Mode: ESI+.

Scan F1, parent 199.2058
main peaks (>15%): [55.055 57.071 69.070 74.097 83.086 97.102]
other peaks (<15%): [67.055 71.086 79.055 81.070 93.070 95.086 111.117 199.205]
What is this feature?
C13H27O+; most likely C13H26O as [M+H]+. No structure assigned. (p = 0.98). It comes off at 0.1 min.
Peak assignments: 55.055 C4H7+ | 57.071 C4H9+ | 67.055 C5H7+ | 69.070 C5H9+ | 71.086 C5H11+ | 81.070 C6H9+ | 83.086 C6H11+ | 95.086 C7H11+ | 97.102 C7H13+ | 111.117 C8H15+ (loss of C5H12O) | 199.205 precursor

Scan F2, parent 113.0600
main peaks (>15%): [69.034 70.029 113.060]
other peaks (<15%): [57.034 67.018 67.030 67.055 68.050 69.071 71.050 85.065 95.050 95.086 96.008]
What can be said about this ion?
Composition C6H9O2+; not identified further. (p = 1.00). It comes off at 0.1 min.
Peak assignments: 57.034 C3H5O+ (loss of C3H4O) | 67.055 C5H7+ (loss of CH2O2) | 69.034 C4H5O+ (loss of C2H4O) | 71.050 C4H7O+ (loss of C2H2O) | 95.050 C6H7O+ (loss of H2O) | 113.060 precursor

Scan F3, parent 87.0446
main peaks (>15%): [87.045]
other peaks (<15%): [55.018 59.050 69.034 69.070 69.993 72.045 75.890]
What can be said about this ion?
C4H7O2+; most likely C4H6O2 as [M+H]+. No structure assigned. (p = 0.96). It comes off at 0.1 min.
Peak assignments: 55.018 C3H3O+ (loss of CH4O) | 59.050 C3H7O+ (loss of CO) | 69.034 C4H5O+ (loss of H2O) | 87.045 precursor
Possible structures for C4H6O2 [M+H]+ (probability): gamma-Butyrolactone, O=C1CCCO1, p=12% | Cyclopropane carboxylic acid, O=C(O)C1CC1, p=3% | CC(=O)C(C)=O, p=3% | other, p=82%

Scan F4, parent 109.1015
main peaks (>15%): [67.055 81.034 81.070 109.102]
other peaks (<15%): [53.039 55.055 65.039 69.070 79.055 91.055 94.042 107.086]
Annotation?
Composition C8H13+; not identified further. (p = 1.00). It comes off at 0.1 min.
Peak assignments: 53.039 C4H5+ (loss of C4H8) | 55.055 C4H7+ (loss of C4H6) | 65.039 C5H5+ (loss of C3H8) | 67.055 C5H7+ (loss of C3H6) | 79.055 C6H7+ (loss of C2H6) | 81.070 C6H9+ (loss of C2H4) | 109.102 precursor

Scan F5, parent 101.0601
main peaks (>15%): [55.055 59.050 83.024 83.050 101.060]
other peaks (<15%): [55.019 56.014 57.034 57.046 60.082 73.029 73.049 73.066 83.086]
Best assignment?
C5H9O2+; most likely C5H8O2 as [M+H]+. No structure assigned. (p = 0.97). It comes off at 0.1 min.
Peak assignments: 55.019 C3H3O+ (loss of C2H6O) | 55.055 C4H7+ (loss of CH2O2) | 57.034 C3H5O+ (loss of C2H4O) | 59.050 C3H7O+ (loss of C2H2O) | 73.029 C3H5O2+ (loss of C2H4) | 83.050 C5H7O+ (loss of H2O) | 101.060 precursor
Possible structures for C5H8O2 [M+H]+ (probability): 5-valerolactone, O=C1CCCCO1, p=48% | pent-2-enoic acid, CCC=CC(=O)O, p=9% | 4-ethyloxetan-2-one, CCC1CC(=O)O1, p=5% | other, p=38%

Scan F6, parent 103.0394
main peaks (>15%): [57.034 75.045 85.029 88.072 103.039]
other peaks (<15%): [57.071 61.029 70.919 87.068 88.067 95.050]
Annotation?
C4H7O3+; most likely C4H6O3 as [M+H]+. No structure assigned. (p = 0.95). It comes off at 0.1 min.
Peak assignments: 57.034 C3H5O+ (loss of CH2O2) | 61.029 C2H5O2+ (loss of C2H2O) | 75.045 C3H7O2+ (loss of CO) | 85.029 C4H5O2+ (loss of H2O) | 103.039 precursor
Possible structures for C4H6O3 [M+H]+ (probability): 2-Oxobutyric acid, CCC(=O)C(=O)O, p=12% | 3-hydroxy-2-methoxyprop-2-enal, COC(C=O)=CO, p=10% | Methyl pyruvate, COC(=O)C(C)=O, p=5% | Acetoacetic acid, CC(=O)CC(=O)O, p=4% | other, p=69%

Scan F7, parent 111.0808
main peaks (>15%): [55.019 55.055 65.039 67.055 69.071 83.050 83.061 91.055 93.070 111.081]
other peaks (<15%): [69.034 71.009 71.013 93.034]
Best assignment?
Composition C7H11O+; not identified further. Possibly formed in the source. (p = 1.00). It comes off at 0.1 min.
Peak assignments: 55.019 C3H3O+ (loss of C4H8) | 55.055 C4H7+ (loss of C3H4O) | 65.039 C5H5+ (loss of C2H6O) | 67.055 C5H7+ (loss of C2H4O) | 69.034 C4H5O+ (loss of C3H6) | 69.071 C5H9+ (loss of C2H2O) | 83.050 C5H7O+ (loss of C2H4) | 93.070 C7H9+ (loss of H2O) | 111.081 precursor

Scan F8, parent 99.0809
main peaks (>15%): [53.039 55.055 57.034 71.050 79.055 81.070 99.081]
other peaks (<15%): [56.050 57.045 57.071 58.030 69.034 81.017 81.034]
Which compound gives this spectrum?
C6H11O+; most likely C6H10O as [M+H]+. No structure assigned. Likely class: Organooxygen compounds. (p = 0.98). It comes off at 0.2 min.
Peak assignments: 53.039 C4H5+ (loss of C2H6O) | 55.055 C4H7+ (loss of C2H4O) | 57.034 C3H5O+ (loss of C3H6) | 57.071 C4H9+ (loss of C2H2O) | 69.034 C4H5O+ (loss of C2H6) | 71.050 C4H7O+ (loss of C2H4) | 81.070 C6H9+ (loss of H2O) | 99.081 precursor
Possible structures for C6H10O [M+H]+ (probability): hexenal, CCCC=CC=O, p=32% | Cyclohexanone, O=C1CCCCC1, p=13% | 4-hexen-3-one, CC=CC(=O)CC, p=4% | other, p=51%

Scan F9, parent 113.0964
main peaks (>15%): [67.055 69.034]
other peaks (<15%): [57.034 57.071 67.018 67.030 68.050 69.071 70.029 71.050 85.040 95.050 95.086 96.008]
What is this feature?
C7H13O+; most likely C7H12O as [M+H]+. No structure assigned. (p = 0.98). It comes off at 0.2 min.
Peak assignments: 57.034 C3H5O+ (loss of C4H8) | 67.055 C5H7+ (loss of C2H6O) | 69.034 C4H5O+ (loss of C3H8) | 71.050 C4H7O+ (loss of C3H6) | 95.086 C7H11+ (loss of H2O)
Possible structures for C7H12O [M+H]+ (probability): 4-Heptenal, CCC=CCCC=O, p=26% | 1,6-Heptadien-4-ol, C=CCC(O)CC=C, p=4% | other, p=70%

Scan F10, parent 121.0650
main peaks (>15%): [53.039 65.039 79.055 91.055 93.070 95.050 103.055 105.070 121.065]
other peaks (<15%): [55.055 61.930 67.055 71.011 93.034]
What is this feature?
Composition C8H9O+; not identified further. Likely class: Benzene and substituted derivatives. (p = 1.00). It comes off at 0.2 min.
Peak assignments: 53.039 C4H5+ (loss of C4H4O) | 55.055 C4H7+ (loss of C4H2O) | 65.039 C5H5+ (loss of C3H4O) | 67.055 C5H7+ (loss of C3H2O) | 79.055 C6H7+ (loss of C2H2O) | 91.055 C7H7+ (loss of CH2O) | 93.034 C6H5O+ (loss of C2H4) | 93.070 C7H9+ (loss of CO) | 95.050 C6H7O+ (loss of C2H2) | 103.055 C8H7+ (loss of H2O) | 121.065 precursor

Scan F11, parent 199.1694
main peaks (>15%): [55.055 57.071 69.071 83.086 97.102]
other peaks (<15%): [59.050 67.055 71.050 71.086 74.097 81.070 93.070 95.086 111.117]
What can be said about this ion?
Composition C12H23O2+; not identified further. (p = 1.00). It comes off at 0.2 min.
Peak assignments: 55.055 C4H7+ | 57.071 C4H9+ | 59.050 C3H7O+ | 67.055 C5H7+ | 69.071 C5H9+ | 71.050 C4H7O+ | 71.086 C5H11+ | 81.070 C6H9+ | 83.086 C6H11+ | 93.070 C7H9+ | 95.086 C7H11+ | 97.102 C7H13+ | 111.117 C8H15+ (loss of C4H8O2)

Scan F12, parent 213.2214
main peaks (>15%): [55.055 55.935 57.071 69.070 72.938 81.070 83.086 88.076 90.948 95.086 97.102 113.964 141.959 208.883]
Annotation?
C14H29O+; most likely C14H28O as [M+H]+. No structure assigned. (p = 0.97). It comes off at 0.2 min.
Peak assignments: 55.055 C4H7+ | 57.071 C4H9+ | 69.070 C5H9+ | 81.070 C6H9+ | 83.086 C6H11+ | 95.086 C7H11+ | 97.102 C7H13+

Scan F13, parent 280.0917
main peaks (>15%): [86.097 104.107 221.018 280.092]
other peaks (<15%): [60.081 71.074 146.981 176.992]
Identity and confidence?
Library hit: Glycero-3-phosphocholine; C8H20NO6P; [M+Na]+; C[N+](C)(C)CCOP(=O)([O-])OCC(O)CO. Isomers are not excluded. It comes off at 0.3 min.
Peak assignments: 60.081 C3H10N+ protonated trimethylamine | 86.097 C5H12N+ | 104.107 C5H14NO+ choline | 146.981 C2H5NaO4P+ | 176.992 C3H7NaO5P+ | 221.018 C5H11NaO6P+ (piece *CCOP(=O)([O-])OCC(O)CO) | 280.092 precursor

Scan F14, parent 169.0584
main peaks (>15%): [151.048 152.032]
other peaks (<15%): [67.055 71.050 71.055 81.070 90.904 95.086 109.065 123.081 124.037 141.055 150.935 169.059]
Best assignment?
Best structure, with high confidence: Glutamine, NC(=O)CCC(N)C(=O)O (C5H10N2O3, [M+Na]+). Likely class: Carboxylic acids and derivatives. (p = 0.93). It comes off at 0.3 min.
Peak assignments: 124.037 C4H7NNaO2+ (loss of CH3NO) | 151.048 C5H8N2NaO2+ (loss of H2O) | 152.032 C5H7NNaO3+ (loss of NH3) | 169.059 precursor
Possible structures for C5H10N2O3 [M+Na]+ (probability): Glutamine, NC(=O)CCC(N)C(=O)O, p=93% | other, p=7%

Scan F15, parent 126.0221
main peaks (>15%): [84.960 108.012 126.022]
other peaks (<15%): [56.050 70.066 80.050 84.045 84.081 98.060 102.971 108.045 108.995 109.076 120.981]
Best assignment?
Best structure, with high confidence: Taurine, NCCS(=O)(=O)O (C2H7NO3S, [M+H]+). Likely class: Organic sulfonic acids and derivatives. (p = 0.97). It comes off at 0.3 min.
Peak assignments: 108.012 C2H6NO2S+ (loss of H2O) | 126.022 precursor
Possible structures for C2H7NO3S [M+H]+ (probability): Taurine, NCCS(=O)(=O)O, p=97% | other, p=3%

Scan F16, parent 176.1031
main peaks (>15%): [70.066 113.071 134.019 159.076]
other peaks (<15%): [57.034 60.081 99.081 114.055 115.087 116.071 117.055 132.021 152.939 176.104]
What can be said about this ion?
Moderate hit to Citrulline, NC(=O)NCCCC(N)C(=O)O; C6H13N3O3 as [M+H]+. The formula is firmer than the structure. Compound class: Organic acids and derivatives / Carboxylic acids and derivatives. It comes off at 0.3 min.
Peak assignments: 70.066 C4H8N+ | 113.071 C5H9N2O+ (loss of CH5NO2) | 114.055 C5H8NO2+ (loss of CH6N2O) | 115.087 C5H11N2O+ (loss of CH3NO2) | 116.071 C5H10NO2+ (loss of CH4N2O) | 159.076 C6H11N2O3+ (loss of NH3) | 176.104 precursor

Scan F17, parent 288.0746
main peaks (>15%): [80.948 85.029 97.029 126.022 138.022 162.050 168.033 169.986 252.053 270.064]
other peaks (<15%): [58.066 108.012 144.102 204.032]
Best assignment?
C8H18NO8S+; most likely C8H17NO8S as [M+H]+. No structure assigned. (p = 0.98). It comes off at 0.3 min.
Peak assignments: 58.066 C3H8N+ | 85.029 C4H5O2+ | 97.029 C5H5O2+ | 108.012 C2H6NO2S+ | 126.022 C2H8NO3S+ | 138.022 C3H8NO3S+ | 144.102 C7H14NO2+ | 168.033 C4H10NO4S+ | 204.032 C7H10NO4S+ (loss of CH8O4) | 252.053 C8H14NO6S+ (loss of 2 H2O) | 270.064 C8H16NO7S+ (loss of H2O)
Possible structures for C8H17NO8S [M+H]+ (probability): O=CC(NCCS(=O)(=O)O)C(O)C(O)C(O)CO (in silico), p=17% | O=C(CNCCS(=O)(=O)O)C(O)C(O)C(O)CO, p=4% | other, p=79%

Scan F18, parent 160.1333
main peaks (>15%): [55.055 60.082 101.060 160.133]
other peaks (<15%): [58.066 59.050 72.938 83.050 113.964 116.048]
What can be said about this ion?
Composition C8H18NO2+; not identified further. (p = 1.00). It comes off at 0.3 min.
Peak assignments: 55.055 C4H7+ | 59.050 C3H7O+ | 60.082 C3H10N+ | 83.050 C5H7O+ (loss of C3H11NO) | 101.060 C5H9O2+ (loss of C3H9N) | 160.133 precursor

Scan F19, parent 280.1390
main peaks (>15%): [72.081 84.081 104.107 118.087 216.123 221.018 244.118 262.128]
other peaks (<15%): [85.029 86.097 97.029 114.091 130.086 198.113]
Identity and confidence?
C11H22NO7+; most likely C11H21NO7 as [M+H]+. No structure assigned. Likely class: Carboxylic acids and derivatives. (p = 0.99). It comes off at 0.4 min.
Peak assignments: 72.081 C4H10N+ | 84.081 C5H10N+ | 85.029 C4H5O2+ | 86.097 C5H12N+ | 97.029 C5H5O2+ | 104.107 C5H14NO+ | 114.091 C6H12NO+ | 118.087 C5H12NO2+ | 130.086 C6H12NO2+ | 198.113 C10H16NO3+ (loss of CH6O4) | 216.123 C10H18NO4+ (loss of CH2O2 + H2O) | 244.118 C11H18NO5+ (loss of 2 H2O) | 262.128 C11H20NO6+ (loss of H2O)
Possible structures for C11H21NO7 [M+H]+ (probability): N-(1-Deoxy-1-fructosyl)valine, CC(C)C(NCC1(O)OC(CO)C(O)C1O)C(=O)O, p=7% | N-(1-deoxy-fructopyranos-1-yl)-valine betaine, CC(C)C(NCC1(O)OCC(O)C(O)C1O)C(=O)O, p=6% | CC(C)C(NC(C=O)C(O)C(O)C(O)CO)C(=O)O, p=5% | CC(C)C(NCC(=O)C(O)C(O)C(O)CO)C(=O)O, p=5% | other, p=77%

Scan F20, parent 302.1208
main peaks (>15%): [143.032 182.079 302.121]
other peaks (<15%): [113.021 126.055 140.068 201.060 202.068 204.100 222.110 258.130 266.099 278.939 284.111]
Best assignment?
C11H21NNaO7+; most likely C11H21NO7 as [M+Na]+. No structure assigned. (p = 0.99). It comes off at 0.4 min.
Peak assignments: 126.055 C6H8NO2+ | 140.068 C5H11NNaO2+ | 143.032 C4H8NaO4+ | 182.079 C7H13NNaO3+ | 202.068 C6H13NNaO5+ | 222.110 C10H17NNaO3+ (loss of CH4O4) | 284.111 C11H19NNaO6+ (loss of H2O) | 302.121 precursor
Possible structures for C11H21NO7 [M+Na]+ (probability): CC(C)C(NC(C=O)C(O)C(O)C(O)CO)C(=O)O, p=13% | N-(1-deoxy-fructopyranos-1-yl)-valine betaine, CC(C)C(NCC1(O)OCC(O)C(O)C1O)C(=O)O, p=5% | other, p=82%

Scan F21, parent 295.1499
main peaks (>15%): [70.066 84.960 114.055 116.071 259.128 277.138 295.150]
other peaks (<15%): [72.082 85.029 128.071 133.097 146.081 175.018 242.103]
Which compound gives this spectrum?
C11H23N2O7+; most likely C11H22N2O7 as [M+H]+. No structure assigned. (p = 0.96). It comes off at 0.4 min.
Peak assignments: 70.066 C4H8N+ | 72.082 C4H10N+ | 85.029 C4H5O2+ | 114.055 C5H8NO2+ | 116.071 C5H10NO2+ | 128.071 C6H10NO2+ | 133.097 C5H13N2O2+ | 146.081 C6H12NO3+ | 242.103 C11H16NO5+ (loss of 2 H2O + NH3) | 259.128 C11H19N2O5+ (loss of 2 H2O) | 295.150 precursor

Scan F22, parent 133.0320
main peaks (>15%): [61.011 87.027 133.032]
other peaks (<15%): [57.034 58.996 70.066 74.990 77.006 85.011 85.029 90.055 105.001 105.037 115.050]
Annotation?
C5H9O2S+; most likely C5H8O2S as [M+H]+. No structure assigned. Likely class: Lactones. (p = 0.93). It comes off at 0.4 min.
Peak assignments: 57.034 C3H5O+ (loss of C2H4OS) | 58.996 C2H3S+ (loss of C3H6O2) | 61.011 C2H5S+ (loss of C3H4O2) | 74.990 C2H3OS+ (loss of C3H6O) | 77.006 C2H5OS+ (loss of C3H4O) | 85.011 C4H5S+ (loss of CH4O2) | 85.029 C4H5O2+ (loss of CH4S) | 87.027 C4H7S+ (loss of CH2O2) | 105.001 C3H5O2S+ (loss of C2H4) | 105.037 C4H9OS+ (loss of CO) | 133.032 precursor
Possible structures for C5H8O2S [M+H]+ (probability): 3-methylsulfanyloxolan-2-one, CSC1CCOC1=O, p=42% | other, p=58%

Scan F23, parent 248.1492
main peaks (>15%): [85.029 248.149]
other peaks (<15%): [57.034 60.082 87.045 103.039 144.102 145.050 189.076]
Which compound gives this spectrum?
C11H21NO5, seen as [M+H]+: CAR 4:0;O. (acylcarnitine). It comes off at 0.4 min.
Peak assignments: 60.082 C3H10N+ | 85.029 C4H5O2+ | 103.039 C4H7O3+ | 144.102 C7H14NO2+ | 189.076 C8H13O5+ (loss of C3H9N) | 248.149 precursor

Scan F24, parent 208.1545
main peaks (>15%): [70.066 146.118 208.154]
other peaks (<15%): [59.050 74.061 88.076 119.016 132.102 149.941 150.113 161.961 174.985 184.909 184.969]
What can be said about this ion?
Composition C9H22NO4+; not identified further. (p = 0.98). It comes off at 0.4 min.
Peak assignments: 59.050 C3H7O+ | 70.066 C4H8N+ | 74.061 C3H8NO+ | 88.076 C4H10NO+ | 132.102 C6H14NO2+ (loss of C3H8O2) | 146.118 C7H16NO2+ (loss of C2H6O2) | 150.113 C6H16NO3+ (loss of C3H6O) | 208.154 precursor

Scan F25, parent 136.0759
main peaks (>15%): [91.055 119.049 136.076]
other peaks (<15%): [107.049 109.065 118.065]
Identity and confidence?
Composition C8H10NO+; not identified further. Possibly formed in the source. (p = 1.00). It comes off at 0.5 min.
Peak assignments: 91.055 C7H7+ (loss of CH3NO) | 107.049 C7H7O+ (loss of CH3N) | 119.049 C8H7O+ (loss of NH3) | 136.076 precursor

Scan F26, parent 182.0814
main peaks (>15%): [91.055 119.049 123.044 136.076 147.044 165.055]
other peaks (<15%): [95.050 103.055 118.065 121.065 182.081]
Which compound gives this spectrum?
Composition C9H12NO3+; not identified further. Likely class: Carboxylic acids and derivatives. (p = 1.00). It comes off at 0.5 min.
Peak assignments: 91.055 C7H7+ (loss of C2H5NO3) | 95.050 C6H7O+ (loss of C3H5NO2) | 119.049 C8H7O+ (loss of CH5NO2) | 123.044 C7H7O2+ (loss of C2H5NO) | 136.076 C8H10NO+ (loss of CH2O2) | 147.044 C9H7O2+ (loss of H2O + NH3) | 165.055 C9H9O3+ (loss of NH3) | 182.081 precursor

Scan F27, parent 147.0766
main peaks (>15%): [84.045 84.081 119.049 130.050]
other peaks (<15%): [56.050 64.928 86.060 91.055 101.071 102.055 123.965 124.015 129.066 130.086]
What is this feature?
Best structure, with high confidence: Glutamine, NC(=O)CCC(N)C(=O)O (C5H10N2O3, [M+H]+). Likely class: Carboxylic acids and derivatives. (p = 0.92). It comes off at 0.5 min.
Peak assignments: 84.045 C4H6NO+ (loss of CH5NO2) | 101.071 C4H9N2O+ (loss of CH2O2) | 129.066 C5H9N2O2+ (loss of H2O) | 130.050 C5H8NO3+ (loss of NH3)
Possible structures for C5H10N2O3 [M+H]+ (probability): Glutamine, NC(=O)CCC(N)C(=O)O, p=92% | other, p=8%

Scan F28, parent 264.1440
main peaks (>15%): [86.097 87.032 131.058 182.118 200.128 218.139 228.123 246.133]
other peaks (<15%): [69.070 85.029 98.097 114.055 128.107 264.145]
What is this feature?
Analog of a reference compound (CC(C)(C)C(N)C(=O)OCC(=O)C(O)C(O)C(O)CO); mass difference -30.0106, -CH2O. So [M+H]+ of C11H21NO6. Treat the relationship as a lead only. It comes off at 0.5 min.
Peak assignments: 69.070 C5H9+ | 85.029 C4H5O2+ | 86.097 C5H12N+ | 98.097 C6H12N+ | 128.107 C7H14NO+ | 182.118 C10H16NO2+ (loss of CH6O4) | 200.128 C10H18NO3+ (loss of CH2O2 + H2O) | 218.139 C10H20NO4+ (loss of CH2O2) | 228.123 C11H18NO4+ (loss of 2 H2O) | 246.133 C11H20NO5+ (loss of H2O) | 264.145 precursor

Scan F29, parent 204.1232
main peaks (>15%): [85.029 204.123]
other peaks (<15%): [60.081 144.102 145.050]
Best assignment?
Composition C9H18NO4+; not identified further. Likely class: Carboxylic acids and derivatives. (p = 1.00). It comes off at 0.5 min.
Peak assignments: 60.081 C3H10N+ | 85.029 C4H5O2+ | 145.050 C6H9O4+ (loss of C3H9N) | 204.123 precursor

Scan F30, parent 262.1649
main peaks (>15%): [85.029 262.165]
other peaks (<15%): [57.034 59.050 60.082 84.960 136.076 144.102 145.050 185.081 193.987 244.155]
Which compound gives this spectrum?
acylcarnitine; CAR 5:0;O; C12H23NO5; [M+H]+. The places of the oxygens and of any double bond are not determined. It comes off at 0.6 min.
Peak assignments: 59.050 C3H7O+ | 60.082 C3H10N+ | 85.029 C4H5O2+ | 145.050 C6H9O4+ | 262.165 precursor

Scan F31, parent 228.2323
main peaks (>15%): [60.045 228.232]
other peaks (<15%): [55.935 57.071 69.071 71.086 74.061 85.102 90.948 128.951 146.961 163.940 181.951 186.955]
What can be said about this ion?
C14H30NO+; most likely C14H29NO as [M+H]+. No structure assigned. (p = 0.94). It comes off at 0.6 min.
Peak assignments: 57.071 C4H9+ | 60.045 C2H6NO+ | 71.086 C5H11+ | 85.102 C6H13+ | 228.232 precursor
Possible structures for C14H29NO [M+H]+ (probability): N-dodecylacetamide, CCCCCCCCCCCCNC(C)=O, p=48% | other, p=52%

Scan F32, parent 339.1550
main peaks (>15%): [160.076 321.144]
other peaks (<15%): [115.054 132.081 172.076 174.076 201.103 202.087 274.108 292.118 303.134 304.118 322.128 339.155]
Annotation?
C16H23N2O6+; most likely C16H22N2O6 as [M+H]+. No structure assigned. (p = 1.00). It comes off at 0.6 min.
Peak assignments: 132.081 C9H10N+ | 160.076 C10H10NO+ | 172.076 C11H10NO+ | 201.103 C12H13N2O+ | 292.118 C15H18NO5+ (loss of CH5NO) | 304.118 C16H18NO5+ (loss of H2O + NH3) | 321.144 C16H21N2O5+ (loss of H2O) | 339.155 precursor
Possible structures for C16H22N2O6 [M+H]+ (probability): Oc1ccc2[nH]cc(CCNCC3(O)OCC(O)C(O)C3O)c2c1, p=11% | OCC1OC(O)C(NCCc2c[nH]c3ccc(O)cc23)C(O)C1O (in silico), p=4% | OCC1OC(NCCc2c[nH]c3ccc(O)cc23)C(O)C(O)C1O (in silico), p=4% | other, p=81%

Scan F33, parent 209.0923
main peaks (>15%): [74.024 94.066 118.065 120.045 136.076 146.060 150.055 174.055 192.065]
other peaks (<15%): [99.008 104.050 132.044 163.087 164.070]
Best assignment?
Kynurenine, C10H12N2O3, [M+H]+, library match (level 2). SMILES Nc1ccccc1C(=O)CC(N)C(=O)O. It comes off at 0.7 min.
Peak assignments: 74.024 C2H4NO2+ | 94.066 C6H8N+ (piece *c1ccccc1N) | 99.008 C4H3O3+ | 104.050 C7H6N+ | 118.065 C8H8N+ (loss of C2H5NO3) | 120.045 C7H6NO+ (piece *C(=O)c1ccccc1N) | 132.044 C8H6NO+ (loss of C2H7NO2) | 136.076 C8H10NO+ (piece *CC(=O)c1ccccc1N) | 146.060 C9H8NO+ (loss of CH5NO2) | 150.055 C8H8NO2+ (loss of C2H5NO) | 163.087 C9H11N2O+ (loss of CH2O2) | 164.070 C9H10NO2+ (loss of CH3NO) | 174.055 C10H8NO2+ (loss of H2O + NH3) | 192.065 C10H10NO3+ (loss of NH3)

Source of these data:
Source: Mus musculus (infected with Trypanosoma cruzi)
Mass spectrometer: Q Exactive
Extract: methanol (100%)
Material: blood plasma
Health: acute Chagas disease
Method: polar C18, positive mode, Q Exactive
Treatment: vehicle
Latitude and longitude as deposited: 35.19 N, 97.44 W
Project: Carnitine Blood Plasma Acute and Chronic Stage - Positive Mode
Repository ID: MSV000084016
